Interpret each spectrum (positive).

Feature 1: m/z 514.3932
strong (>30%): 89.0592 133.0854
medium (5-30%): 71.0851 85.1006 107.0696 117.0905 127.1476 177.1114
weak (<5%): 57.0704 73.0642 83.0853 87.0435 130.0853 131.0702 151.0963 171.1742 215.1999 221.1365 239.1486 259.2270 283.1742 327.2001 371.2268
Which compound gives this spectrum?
C25H56NO9+; most likely C25H52O9 as [M+NH4]+. No structure assigned. Confidence 0.94. Eluted at 9.1 min.
Assigned peaks: 371.2268: C16H35O9+; 177.1114: C8H17O4+; 133.0854: C6H13O3+; 127.1476: C9H19+; 117.0905: C6H13O2+; 107.0696: C4H11O3+; 89.0592: C4H9O2+; 87.0435: C4H7O2+; 85.1006: C6H13+; 71.0851: C5H11+
Possible structures for C25H52O9 [M+NH4]+ (probability): CCCCCCCCCOCCOCCOCCOCCOCCOCCOCCOCCO: 0.46; CC(C)CCCCCCOCCOCCOCCOCCOCCOCCOCCOCCO (in silico): 0.03; other: 0.51

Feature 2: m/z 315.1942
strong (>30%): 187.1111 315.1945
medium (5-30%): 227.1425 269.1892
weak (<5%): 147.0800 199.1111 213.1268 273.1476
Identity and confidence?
[M+H]+, C20H26O3, CC(C)c1ccc2c(c1)C(=O)CC1C(C)(C(=O)O)CCCC21C, 1,4a-dimethyl-9-oxo-7-propan-2-yl-3,4,10,10a-tetrahydro-2H-phenanthrene-1-carboxylic acid [level 2]. Eluted at 9.1 min.
Assigned peaks: 315.1945: C20H27O3+ precursor; 273.1476: C17H21O3+; 269.1892: C19H25O+; 227.1425: C16H19O+; 213.1268: C15H17O+; 199.1111: C14H15O+; 187.1111: C13H15O+; 147.0800: C10H11O+

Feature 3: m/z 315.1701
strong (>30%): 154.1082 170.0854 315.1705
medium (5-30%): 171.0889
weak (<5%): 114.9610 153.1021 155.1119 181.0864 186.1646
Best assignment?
Unassigned. Eluted at 9.3 min.

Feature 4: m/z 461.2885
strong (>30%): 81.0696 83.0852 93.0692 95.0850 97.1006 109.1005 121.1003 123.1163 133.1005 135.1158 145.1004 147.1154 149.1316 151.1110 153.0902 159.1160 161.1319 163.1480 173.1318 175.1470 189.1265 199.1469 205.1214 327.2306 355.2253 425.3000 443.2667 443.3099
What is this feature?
The ion is C27H41O6+. Confidence 1.00. Eluted at 9.4 min.
Assigned peaks: 355.2253: C23H31O3+; 327.2306: C22H31O2+; 205.1214: C13H17O2+; 199.1469: C15H19+; 189.1265: C13H17O+; 175.1470: C13H19+; 173.1318: C13H17+; 163.1480: C12H19+; 161.1319: C12H17+; 159.1160: C12H15+; 153.0902: C9H13O2+; 151.1110: C10H15O+; 149.1316: C11H17+; 147.1154: C11H15+; 145.1004: C11H13+; 135.1158: C10H15+; 133.1005: C10H13+; 123.1163: C9H15+; 121.1003: C9H13+; 109.1005: C8H13+; 97.1006: C7H13+; 95.0850: C7H11+; 93.0692: C7H9+; 83.0852: C6H11+; 81.0696: C6H9+

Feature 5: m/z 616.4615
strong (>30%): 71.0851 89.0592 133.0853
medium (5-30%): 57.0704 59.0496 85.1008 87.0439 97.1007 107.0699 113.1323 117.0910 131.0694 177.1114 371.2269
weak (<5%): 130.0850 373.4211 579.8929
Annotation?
Level 3: related to the [M+NH4]+ ion of Polidocanol, CCCCCCCCCCCCOCCOCCOCCOCCOCCOCCOCCOCCOCCO, with +O (+15.9949 Da). That gives C30H62O11 ([M+NH4]+). Most simply an extra oxygen (hydroxylated or oxidized form), position undetermined. The link is tentative. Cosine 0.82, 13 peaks. Eluted at 9.4 min.
Assigned peaks: 177.1114: C8H17O4+; 133.0853: C6H13O3+; 131.0694: C6H11O3+; 117.0910: C6H13O2+; 113.1323: C8H17+; 107.0699: C4H11O3+; 97.1007: C7H13+; 89.0592: C4H9O2+; 87.0439: C4H7O2+; 85.1008: C6H13+; 71.0851: C5H11+; 59.0496: C3H7O+; 57.0704: C4H9+

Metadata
Source given for the study: environmental samples
Mass spectrometer: LTQ Orbitrap Elite
Material: sea spray aerosol on filter
Data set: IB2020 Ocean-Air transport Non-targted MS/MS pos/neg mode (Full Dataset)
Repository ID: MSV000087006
